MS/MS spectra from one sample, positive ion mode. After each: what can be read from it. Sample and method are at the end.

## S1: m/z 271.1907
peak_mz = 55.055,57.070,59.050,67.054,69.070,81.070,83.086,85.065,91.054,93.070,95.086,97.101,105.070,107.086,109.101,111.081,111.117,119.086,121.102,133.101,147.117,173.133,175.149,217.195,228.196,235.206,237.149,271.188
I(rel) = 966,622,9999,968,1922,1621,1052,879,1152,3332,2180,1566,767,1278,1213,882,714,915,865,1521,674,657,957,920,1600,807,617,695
ann = C4H7+,C4H9+,C3H7O+,C5H7+,C5H9+,C6H9+,C6H11+,C5H9O+,C7H7+,C7H9+,C7H11+,C7H13+,C8H9+,C8H11+,C8H13+,C7H11O+,C8H15+,C9H11+,C9H13+,C10H13+,C11H15+,C13H17+,C13H19+,-,-,-,C14H21O3+,C15H27O4+ (precursor)
Result: Ion C15H27O4+, likely [M+H]+ of C15H26O4; structure open. Confidence 0.91. Observed at 4.1 min.

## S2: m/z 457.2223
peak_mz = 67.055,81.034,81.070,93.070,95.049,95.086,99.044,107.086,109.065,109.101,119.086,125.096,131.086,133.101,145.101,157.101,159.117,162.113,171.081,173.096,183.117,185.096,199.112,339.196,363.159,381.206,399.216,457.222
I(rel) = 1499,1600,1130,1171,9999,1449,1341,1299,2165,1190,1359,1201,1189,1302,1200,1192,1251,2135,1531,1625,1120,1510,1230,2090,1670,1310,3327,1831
ann = C5H7+,C5H5O+,C6H9+,C7H9+,C6H7O+,C7H11+,C5H7O2+,C8H11+,C7H9O+,C8H13+,C9H11+,C8H13O+,C10H11+,C10H13+,C11H13+,C12H13+,C12H15+,-,C12H11O+,C12H13O+,C14H15+,C13H13O+,C14H15O+,C22H27O3+,C23H23O4+,C24H29O4+,C24H31O5+,C26H33O7+ (precursor)
Result: Ion formula C26H33O7+; adduct and structure open. Confidence 0.98. Observed at 4.1 min.

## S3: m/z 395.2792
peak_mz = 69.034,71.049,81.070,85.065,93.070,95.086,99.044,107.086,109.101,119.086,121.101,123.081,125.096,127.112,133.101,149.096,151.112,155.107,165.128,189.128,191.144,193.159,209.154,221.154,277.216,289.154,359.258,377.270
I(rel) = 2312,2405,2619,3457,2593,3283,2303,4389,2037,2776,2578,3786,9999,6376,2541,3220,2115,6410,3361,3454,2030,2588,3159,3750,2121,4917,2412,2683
ann = C4H5O+,C4H7O+,C6H9+,C5H9O+,C7H9+,C7H11+,C5H7O2+,C8H11+,C8H13+,C9H11+,C9H13+,C8H11O+,C8H13O+,C8H15O+,C10H13+,C10H13O+,C10H15O+,C9H15O2+,C11H17O+,C13H17O+,C13H19O+,C13H21O+,C13H21O2+,C14H21O2+,C18H29O2+,-,C23H35O3+,C23H37O4+
Result: Ion formula C23H39O5+; adduct and structure open. Confidence 0.98. Observed at 4.2 min.

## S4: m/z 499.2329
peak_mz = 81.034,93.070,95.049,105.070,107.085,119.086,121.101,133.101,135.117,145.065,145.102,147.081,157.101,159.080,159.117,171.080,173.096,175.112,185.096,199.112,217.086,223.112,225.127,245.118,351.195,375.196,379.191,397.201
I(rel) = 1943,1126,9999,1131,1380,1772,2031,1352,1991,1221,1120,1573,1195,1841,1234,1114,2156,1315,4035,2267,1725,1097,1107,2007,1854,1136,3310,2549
ann = C5H5O+,C7H9+,C6H7O+,C8H9+,C8H11+,C9H11+,C9H13+,C10H13+,C10H15+,C10H9O+,C11H13+,C10H11O+,C12H13+,C11H11O+,C12H15+,C12H11O+,C12H13O+,C12H15O+,C13H13O+,C14H15O+,C13H13O3+,C16H15O+,C16H17O+,C15H17O3+,C23H27O3+,C25H27O3+,C24H27O4+,C24H29O5+
Result: Ion formula C28H35O8+; adduct and structure open. Confidence 0.99. Observed at 4.2 min.

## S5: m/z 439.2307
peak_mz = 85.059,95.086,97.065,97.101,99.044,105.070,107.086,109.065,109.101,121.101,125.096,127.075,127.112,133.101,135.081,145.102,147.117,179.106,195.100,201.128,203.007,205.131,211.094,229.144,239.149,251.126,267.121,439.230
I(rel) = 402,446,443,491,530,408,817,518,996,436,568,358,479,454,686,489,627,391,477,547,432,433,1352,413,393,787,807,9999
ann = -,C7H11+,C6H9O+,C7H13+,C5H7O2+,C8H9+,C8H11+,C7H9O+,C8H13+,C9H13+,C8H13O+,C7H11O2+,C8H15O+,C10H13+,C9H11O+,C11H13+,C11H15+,C11H15O2+,C9H16NaO3+,C14H17O+,-,-,C9H16NaO4+,C12H21O4+,C10H23O6+,C12H20NaO4+,C12H20NaO5+,C21H36NaO8+ (precursor)
Result: Ion C21H36NaO8+, likely [M+Na]+ of C21H36O8; structure open. Confidence 0.99. Observed at 4.3 min.

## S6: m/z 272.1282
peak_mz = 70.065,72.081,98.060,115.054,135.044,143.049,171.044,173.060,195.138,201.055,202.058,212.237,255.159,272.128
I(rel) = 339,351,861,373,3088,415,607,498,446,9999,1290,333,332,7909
ann = -,-,C5H8NO+,C9H7+,C8H7O2+,C10H7O+,C11H7O2+,C11H9O2+,-,C12H9O3+,-,-,-,C16H18NO3+ (precursor)
Result: Formula C16H17NO3, ion [M+H]+. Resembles Piperyline (O=C(C=CC=Cc1ccc2c(c1)OCO2)N1CCCC1) but not peak for peak; possibly an isomer. (Benzodioxoles). Observed at 4.3 min.

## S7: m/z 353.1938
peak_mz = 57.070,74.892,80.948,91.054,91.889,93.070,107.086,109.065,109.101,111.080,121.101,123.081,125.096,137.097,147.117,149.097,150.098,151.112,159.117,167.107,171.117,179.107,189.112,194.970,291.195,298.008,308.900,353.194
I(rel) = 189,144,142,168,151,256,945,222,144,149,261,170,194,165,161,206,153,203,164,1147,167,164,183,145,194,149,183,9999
ann = C4H9+,-,-,C7H7+,-,C7H9+,C8H11+,C7H9O+,C8H13+,C7H11O+,C9H13+,C8H11O+,C8H13O+,C9H13O+,C11H15+,C10H13O+,-,C10H15O+,C12H15+,C10H15O2+,C13H15+,C11H15O2+,C9H17O4+,-,-,-,-,C17H30NaO6+ (precursor)
Result: Ion C17H30NaO6+, likely [M+Na]+ of C17H30O6; structure open. This ion alone may not settle the call. Confidence 0.91. Observed at 4.4 min.

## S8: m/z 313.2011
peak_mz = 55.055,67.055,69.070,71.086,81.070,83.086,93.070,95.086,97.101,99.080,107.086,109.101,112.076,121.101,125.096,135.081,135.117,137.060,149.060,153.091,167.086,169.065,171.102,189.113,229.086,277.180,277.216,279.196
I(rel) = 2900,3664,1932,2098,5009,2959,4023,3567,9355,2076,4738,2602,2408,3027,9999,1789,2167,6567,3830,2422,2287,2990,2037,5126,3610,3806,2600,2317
ann = C4H7+,C5H7+,C5H9+,C5H11+,C6H9+,C6H11+,C7H9+,C7H11+,C7H13+,C6H11O+,C8H11+,C8H13+,-,C9H13+,C8H13O+,C9H11O+,C10H15+,C8H9O2+,C9H9O2+,C9H13O2+,C13H11+,C12H9O+,C9H15O3+,C9H17O4+,-,C17H25O3+,-,-
Result: Best ion formula, uncertain: C17H29O5+. Confidence 0.88. Observed at 4.4 min.

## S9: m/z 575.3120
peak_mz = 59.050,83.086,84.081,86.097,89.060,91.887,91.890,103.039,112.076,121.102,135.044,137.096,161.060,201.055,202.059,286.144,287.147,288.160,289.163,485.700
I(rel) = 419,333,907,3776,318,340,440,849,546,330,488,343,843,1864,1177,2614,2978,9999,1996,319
ann = C3H7O+,-,C5H10N+,C5H12N+,-,-,-,C4H7O3+,C6H10NO+,-,C8H7O2+,-,C10H9O2+,C12H9O3+,C7H10N2O5+•,C17H20NO3+,-,C17H22NO3+,-,-
Result: Ion formula C34H43N2O6+; adduct and structure open. Likely class: Benzodioxoles. Confidence 0.93. Observed at 4.6 min.

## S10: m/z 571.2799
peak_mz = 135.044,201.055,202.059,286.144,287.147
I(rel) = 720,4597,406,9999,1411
ann = C8H7O2+,C12H9O3+,-,C17H20NO3+,-
Result: Ion formula C34H39N2O6+; adduct and structure open. Likely class: Benzodioxoles. Confidence 1.00. Observed at 4.6 min.

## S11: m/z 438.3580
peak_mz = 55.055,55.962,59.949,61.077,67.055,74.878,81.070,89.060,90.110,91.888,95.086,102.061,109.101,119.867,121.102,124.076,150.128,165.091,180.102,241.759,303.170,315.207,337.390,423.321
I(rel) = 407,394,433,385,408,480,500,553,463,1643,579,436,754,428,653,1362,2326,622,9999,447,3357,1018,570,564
ann = C4H7+,-,-,-,C5H7+,-,C6H9+,-,-,-,C7H11+,-,C8H13+,-,C9H13+,-,C10H16N+,C10H13O2+,C10H14NO2+,-,-,-,-,-
Result: Ion formula C26H48NO4+; adduct and structure open. Confidence 0.94. Observed at 5.0 min.

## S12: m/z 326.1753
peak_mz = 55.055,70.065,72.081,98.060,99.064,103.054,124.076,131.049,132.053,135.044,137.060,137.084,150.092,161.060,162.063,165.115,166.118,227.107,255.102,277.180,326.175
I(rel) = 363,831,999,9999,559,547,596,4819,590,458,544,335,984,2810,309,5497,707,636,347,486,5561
ann = -,C4H8N+,C4H10N+,C5H8NO+,-,C8H7+,C7H10NO+,C9H7O+,-,C8H7O2+,C8H9O2+,-,C9H12NO+,C10H9O2+,-,C10H15NO+•,-,C15H15O2+,-,-,C20H24NO3+ (precursor)
Result: Ion formula C20H24NO3+; adduct and structure open. Likely class: Benzodioxoles. Confidence 1.00. Observed at 5.1 min.

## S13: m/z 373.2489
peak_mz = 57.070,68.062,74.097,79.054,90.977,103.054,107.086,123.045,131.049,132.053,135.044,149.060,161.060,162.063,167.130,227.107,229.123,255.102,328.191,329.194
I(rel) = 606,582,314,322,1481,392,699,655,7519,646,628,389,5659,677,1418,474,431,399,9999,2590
ann = C4H9+,-,-,-,-,-,C8H11+,C7H7O2+,C9H7O+,-,C8H7O2+,-,C10H9O2+,-,-,C15H15O2+,C15H17O2+,-,C20H26NO3+,-
Result: Ion C22H33N2O3+, likely [M+H]+ of C22H32N2O3; structure open. Likely class: Benzodioxoles. Confidence 0.94. Observed at 5.2 min.

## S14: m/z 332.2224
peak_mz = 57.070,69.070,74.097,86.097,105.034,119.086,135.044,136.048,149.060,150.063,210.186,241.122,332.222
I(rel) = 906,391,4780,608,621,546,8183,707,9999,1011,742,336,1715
ann = C4H9+,-,C4H12N+,C5H12N+,C7H5O+,C9H11+,C8H7O2+,-,C9H9O2+,-,C13H24NO+,-,C20H30NO3+ (precursor)
Result: Ion formula C20H30NO3+; adduct and structure open. Likely class: Benzodioxoles. Confidence 1.00. Observed at 5.4 min.

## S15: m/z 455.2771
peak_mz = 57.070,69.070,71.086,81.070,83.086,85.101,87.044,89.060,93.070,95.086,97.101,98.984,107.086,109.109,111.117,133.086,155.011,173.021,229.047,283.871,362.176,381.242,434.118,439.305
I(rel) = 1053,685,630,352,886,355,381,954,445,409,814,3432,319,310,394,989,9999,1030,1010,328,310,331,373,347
ann = C4H9+,C5H9+,C5H11+,-,C6H11+,-,-,C4H9O2+,C7H9+,C7H11+,C7H13+,H4O4P+,-,-,-,C6H13O3+,C3H8O5P+,C3H10O6P+,C6H14O7P+,-,-,-,-,-
Result: Ion C21H44O8P+, likely [M+H]+ of C21H43O8P; structure open. Likely class: Glycerophospholipids. Confidence 0.95. Observed at 5.4 min.

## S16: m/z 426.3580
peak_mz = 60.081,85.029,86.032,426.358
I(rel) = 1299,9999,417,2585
ann = C3H10N+,C4H5O2+,-,C25H48NO4+ (precursor)
Result: Ion formula C25H48NO4+; adduct and structure open. Likely class: Fatty Acyls. Confidence 1.00. Observed at 5.5 min.

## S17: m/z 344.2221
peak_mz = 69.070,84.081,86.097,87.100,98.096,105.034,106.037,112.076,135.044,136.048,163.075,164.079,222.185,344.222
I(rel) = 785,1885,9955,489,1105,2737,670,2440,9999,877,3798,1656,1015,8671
ann = C5H9+,C5H10N+ tetrahydropyridinium (piperidine type),C5H12N+,-,C6H12N+,-,-,C6H10NO+,C8H7O2+,-,C10H11O2+,-,C14H24NO+,C21H30NO3+ (precursor)
Result: Neutral formula C21H29NO3 ([M+H]+); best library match Piperolein B, SMILES O=C(CCCCCCC=Cc1ccc2c(c1)OCO2)N1CCCCC1. Isomers are not excluded. Compound class: Benzodioxoles. Observed at 5.7 min.

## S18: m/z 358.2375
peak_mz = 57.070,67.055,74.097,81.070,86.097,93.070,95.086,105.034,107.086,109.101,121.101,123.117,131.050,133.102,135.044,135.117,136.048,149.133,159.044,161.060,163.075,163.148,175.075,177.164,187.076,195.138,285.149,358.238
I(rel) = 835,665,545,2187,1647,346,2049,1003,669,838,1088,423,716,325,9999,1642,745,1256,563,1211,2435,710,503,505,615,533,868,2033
ann = C4H9+,C5H7+,C4H12N+,C6H9+,C5H12N+,-,C7H11+,C7H5O+,C8H11+,C8H13+,C9H13+,C9H15+,C9H7O+,-,C8H7O2+,C10H15+,-,C11H17+,C10H7O2+,C10H9O2+,C10H11O2+,C12H19+,C11H11O2+,C13H21+,C12H11O2+,C12H19O2+,C18H21O3+,C22H32NO3+ (precursor)
Result: Ion C22H32NO3+, likely [M+H]+ of C22H31NO3; structure open. Likely class: Benzodioxoles. Confidence 0.95. Observed at 5.8 min.
Chance of each structure for C22H31NO3 [M+H]+: CC(C)CNC(=O)C=CCCCCCCC=Cc1ccc2c(c1)OCO2 44%; 11-(1,3-benzodioxol-5-yl)-N-butan-2-ylundeca-2,10-dienamide, CCC(C)NC(=O)C=CCCCCCCC=Cc1ccc2c(c1)OCO2 3%; something else 53%

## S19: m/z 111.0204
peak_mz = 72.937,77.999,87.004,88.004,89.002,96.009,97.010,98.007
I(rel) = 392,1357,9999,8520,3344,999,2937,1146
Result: No confident match or formula. Observed at 5.9 min.

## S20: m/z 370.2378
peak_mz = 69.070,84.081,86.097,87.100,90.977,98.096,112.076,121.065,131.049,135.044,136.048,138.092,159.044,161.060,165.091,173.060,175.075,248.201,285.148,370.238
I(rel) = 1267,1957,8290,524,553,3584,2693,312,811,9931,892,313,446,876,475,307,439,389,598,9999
ann = C5H9+,C5H10N+,C5H12N+,-,-,C6H12N+,C6H10NO+,C8H9O+,C9H7O+,C8H7O2+,-,C8H12NO+,-,C10H9O2+,-,-,C11H11O2+,C16H26NO+,C18H21O3+,C23H32NO3+ (precursor)
Result: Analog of Piperolein B (O=C(CCCCCCC=Cc1ccc2c(c1)OCO2)N1CCCCC1); mass difference +26.0157, +C2H2. Formula C23H31NO3, [M+H]+. The link is tentative. Observed at 6.1 min.

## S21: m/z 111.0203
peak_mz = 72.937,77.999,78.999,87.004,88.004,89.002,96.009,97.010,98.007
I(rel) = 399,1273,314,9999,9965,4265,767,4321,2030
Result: Unassigned. Observed at 6.1 min.

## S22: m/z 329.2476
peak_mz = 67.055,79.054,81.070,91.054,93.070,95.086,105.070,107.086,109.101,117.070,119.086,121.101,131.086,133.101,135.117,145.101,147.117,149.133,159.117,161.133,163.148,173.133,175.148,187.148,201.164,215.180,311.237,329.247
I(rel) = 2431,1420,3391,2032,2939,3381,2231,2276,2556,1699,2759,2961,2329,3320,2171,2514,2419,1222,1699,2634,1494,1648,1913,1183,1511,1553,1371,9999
ann = C5H7+,C6H7+,C6H9+,C7H7+,C7H9+,C7H11+,C8H9+,C8H11+,C8H13+,C9H9+,C9H11+,C9H13+,C10H11+,C10H13+,C10H15+,C11H13+,C11H15+,C11H17+,C12H15+,C12H17+,C12H19+,C13H17+,C13H19+,C14H19+,C15H21+,C16H23+,C22H31O+,C22H33O2+ (precursor)
Result: Ion formula C22H33O2+; adduct and structure open. Likely class: Fatty Acyls. Confidence 1.00. Observed at 6.5 min.

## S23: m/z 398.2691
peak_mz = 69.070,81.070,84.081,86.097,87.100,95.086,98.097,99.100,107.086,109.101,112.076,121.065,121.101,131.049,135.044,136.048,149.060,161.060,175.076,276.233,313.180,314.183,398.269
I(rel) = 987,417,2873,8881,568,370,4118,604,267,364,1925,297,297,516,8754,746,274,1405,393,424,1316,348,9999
ann = C5H9+,-,C5H10N+,C5H12N+,-,C7H11+,C6H12N+,-,-,-,C6H10NO+,-,C9H13+,C9H7O+,C8H7O2+,-,C9H9O2+,C10H9O2+,C11H11O2+,C18H30NO+,C20H25O3+,-,C25H36NO3+ (precursor)
Result: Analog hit: Piperolein B | O=C(CCCCCCC=Cc1ccc2c(c1)OCO2)N1CCCCC1 | [M+H]+ | delta +54.0470 | +C4H6. Ion C25H36NO3+, neutral C25H35NO3. The formula is firmer than the structure. Observed at 6.6 min.

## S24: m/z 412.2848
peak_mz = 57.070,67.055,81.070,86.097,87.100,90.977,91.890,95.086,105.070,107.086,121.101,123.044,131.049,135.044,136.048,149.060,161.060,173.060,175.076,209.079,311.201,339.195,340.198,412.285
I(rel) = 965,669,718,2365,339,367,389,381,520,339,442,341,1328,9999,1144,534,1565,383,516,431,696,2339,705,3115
ann = C4H9+,C5H7+,C6H9+,C5H12N+,-,-,-,C7H11+,-,C8H11+,C9H13+,C7H7O2+,C9H7O+,C8H7O2+,-,C9H9O2+,C10H9O2+,C11H9O2+,C11H11O2+,-,C21H27O2+,C22H27O3+,-,C26H38NO3+ (precursor)
Result: Formula C26H37NO3, ion [M+H]+. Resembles Brachystamide b (CC(C)CNC(=O)C=CC=CCCCCCCCCC=Cc1ccc2c(c1)OCO2) but not peak for peak; possibly an isomer. Branching and double-bond position are not determined by this spectrum. Belongs to Organoheterocyclic compounds / Benzodioxoles. Observed at 6.6 min.
